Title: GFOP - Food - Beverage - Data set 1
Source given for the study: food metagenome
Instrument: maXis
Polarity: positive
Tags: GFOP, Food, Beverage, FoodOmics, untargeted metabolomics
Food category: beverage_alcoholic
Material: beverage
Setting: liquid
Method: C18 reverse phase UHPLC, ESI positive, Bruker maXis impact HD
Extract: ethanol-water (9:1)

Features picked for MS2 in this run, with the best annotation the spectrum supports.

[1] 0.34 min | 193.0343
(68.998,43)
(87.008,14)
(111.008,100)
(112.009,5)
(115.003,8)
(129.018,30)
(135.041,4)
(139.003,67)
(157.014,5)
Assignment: [M+H]+ of Citric acid (C6H8O7); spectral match. O=C(O)CC(O)(CC(=O)O)C(=O)O. Belongs to Organic acids and derivatives / Carboxylic acids and derivatives.
Assigned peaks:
- 87.008 = C3H3O3+ (C3H6O4 lost)
- 111.008 = C5H3O3+ (CH6O4 lost)
- 115.003 = C4H3O4+ (C2H6O3 lost)
- 129.018 = C5H5O4+ (CH2O2 + H2O lost)

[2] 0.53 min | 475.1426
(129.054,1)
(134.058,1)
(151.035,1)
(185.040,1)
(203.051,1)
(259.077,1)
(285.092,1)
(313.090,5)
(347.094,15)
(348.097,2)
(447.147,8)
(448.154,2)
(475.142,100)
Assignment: Likely formula C18H28O13 ([M+Na]+, ion C18H28NaO13+). Class: Organooxygen compounds. Confidence 0.93.
Structure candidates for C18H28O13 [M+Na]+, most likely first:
- CC1=C(OC2OC(CO)C(OC3OC(CO)C(O)C(O)C3O)C(O)C2O)C(=O)C(C)O1, p=0.24
- CC1=C(OC2OC(COC3OC(CO)C(O)C(O)C3O)C(O)C(O)C2O)C(=O)C(C)O1 (in silico), p=0.14
- not listed, p=0.62
Assigned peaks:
- 129.054 = C6H9O3+
- 313.090 = C12H18NaO8+ (C6H10O5 lost)
- 347.094 = C12H20NaO10+ (C6H8O3 lost)
- 447.147 = C17H28NaO12+ (CO lost)
- 475.142 = precursor

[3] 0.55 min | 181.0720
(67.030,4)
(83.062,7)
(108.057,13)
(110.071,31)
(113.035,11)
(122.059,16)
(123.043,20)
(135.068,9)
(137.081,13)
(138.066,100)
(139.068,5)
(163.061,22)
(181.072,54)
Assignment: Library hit: Theobromine; C7H8N4O2; [M+H]+; Cn1cnc2c1c(=O)[nH]c(=O)n2C. (Organoheterocyclic compounds > Imidazopyrimidines).
Assigned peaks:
- 108.057 = C5H6N3+ (C2H3NO2 lost)
- 110.071 = C5H8N3+ (C2HNO2 lost)
- 113.035 = C4H5N2O2+ (C3H4N2 lost)
- 122.059 = C5H6N4+•
- 138.066 = C6H8N3O+ (HNCO lost)
- 163.061 = C7H7N4O+ (H2O lost)
- 181.072 = precursor

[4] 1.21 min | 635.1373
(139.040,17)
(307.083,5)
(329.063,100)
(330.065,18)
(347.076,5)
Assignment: The ion is C30H28NaO14+. Class: Flavonoids. Confidence 1.00.
Assigned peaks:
- 329.063 = C15H14NaO7+
- 347.076 = C17H15O8+

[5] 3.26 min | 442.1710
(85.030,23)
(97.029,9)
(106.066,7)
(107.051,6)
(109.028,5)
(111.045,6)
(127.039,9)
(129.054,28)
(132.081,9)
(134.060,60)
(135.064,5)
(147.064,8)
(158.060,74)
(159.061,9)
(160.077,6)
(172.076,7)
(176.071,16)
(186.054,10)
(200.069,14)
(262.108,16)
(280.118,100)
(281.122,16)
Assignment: Level 3: related to the [M+H]+ ion of amygdalin, N#CC(OC1OC(COC2OC(CO)C(O)C(O)C2O)C(O)C(O)C1O)c1ccccc1, with -O (-15.9949 Da). Ion C20H28NO10+, neutral C20H27NO10. Likely change: one oxygen fewer (a deoxy form). Treat the relationship as a lead only.
Assigned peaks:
- 97.029 = C5H5O2+
- 106.066 = C7H8N+
- 109.028 = C6H5O2+
- 127.039 = C6H7O3+
- 129.054 = C6H9O3+
- 134.060 = C8H8NO+
- 158.060 = C10H8NO+
- 160.077 = C10H10NO+
- 172.076 = C11H10NO+
- 176.071 = C10H10NO2+
- 186.054 = C11H8NO2+
- 262.108 = C14H16NO4+ (C6H12O6 lost)
- 280.118 = C14H18NO5+ (C6H10O5 lost)

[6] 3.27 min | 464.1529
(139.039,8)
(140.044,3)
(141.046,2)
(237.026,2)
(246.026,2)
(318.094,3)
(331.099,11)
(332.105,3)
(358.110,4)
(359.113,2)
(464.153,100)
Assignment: Likely formula C20H27NO10 ([M+Na]+, ion C20H27NNaO10+). Class: Organooxygen compounds. Confidence 0.94.
Structure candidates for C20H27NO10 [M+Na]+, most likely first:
- Mandelonitrile rutinoside, CC1OC(OCC2OC(OC(C#N)c3ccccc3)C(O)C(O)C2O)C(O)C(O)C1O, p=0.17
- CC1OC(OC2C(OC(C#N)c3ccccc3)OC(CO)C(O)C2O)C(O)C(O)C1O (in silico), p=0.15
- not listed, p=0.68
Assigned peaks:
- 139.039 = C7H7O3+
- 237.026 = C10H7NO6+•
- 318.094 = C14H17NNaO6+ (C6H10O4 lost)
- 331.099 = C12H20NaO9+ (C8H7NO lost)
- 358.110 = C13H21NNaO9+ (C7H6O lost)
- 359.113 = C19H19O7+ (CH8NNaO3 lost)
- 464.153 = precursor

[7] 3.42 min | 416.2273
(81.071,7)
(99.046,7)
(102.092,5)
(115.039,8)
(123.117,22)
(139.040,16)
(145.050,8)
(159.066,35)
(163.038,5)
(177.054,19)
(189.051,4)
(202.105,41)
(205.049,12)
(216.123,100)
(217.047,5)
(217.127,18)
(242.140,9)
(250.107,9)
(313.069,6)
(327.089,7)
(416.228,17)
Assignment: Likely formula C20H33NO8 ([M+H]+, ion C20H34NO8+). Confidence 0.95.
Structure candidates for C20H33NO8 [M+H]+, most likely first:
- COC(=O)CCC(=O)OCCN1C(C)(C)CC(OC(=O)CCC(=O)O)CC1(C)C (in silico), p=0.17
- not listed, p=0.83
Assigned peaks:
- 102.092 = C5H12NO+
- 115.039 = C5H7O3+
- 123.117 = C9H15+
- 139.040 = C7H7O3+
- 145.050 = C6H9O4+
- 159.066 = C7H11O4+
- 163.038 = C9H7O3+
- 177.054 = C10H9O3+
- 205.049 = C11H9O4+
- 216.123 = C10H18NO4+
- 416.228 = precursor

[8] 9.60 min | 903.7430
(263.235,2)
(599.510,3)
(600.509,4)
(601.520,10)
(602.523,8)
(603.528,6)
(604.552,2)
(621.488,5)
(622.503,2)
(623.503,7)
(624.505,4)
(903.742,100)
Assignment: Likely formula C57H100O6 ([M+Na]+, ion C57H100NaO6+). Class: Glycerolipids. Confidence 0.95.
Assigned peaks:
- 263.235 = C16H32NaO+
- 601.520 = C39H69O4+
- 903.742 = precursor

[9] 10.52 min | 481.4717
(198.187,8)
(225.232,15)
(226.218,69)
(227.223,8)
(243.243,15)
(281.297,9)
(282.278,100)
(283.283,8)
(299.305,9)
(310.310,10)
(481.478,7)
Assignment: Likely formula C30H60N2O2 ([M+H]+, ion C30H61N2O2+). Confidence 0.97.
Structure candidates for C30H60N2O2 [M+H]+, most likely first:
- CCCCCCCCCCCCCCCC(=O)NCCNC(=O)CCCCCCCCCCC (in silico), p=0.18
- not listed, p=0.82
Assigned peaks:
- 243.243 = C14H31N2O+
- 282.278 = C18H36NO+ (C12H25NO lost)
- 299.305 = C18H39N2O+ (C12H22O lost)
- 310.310 = C20H40NO+ (C10H21NO lost)
- 481.478 = precursor
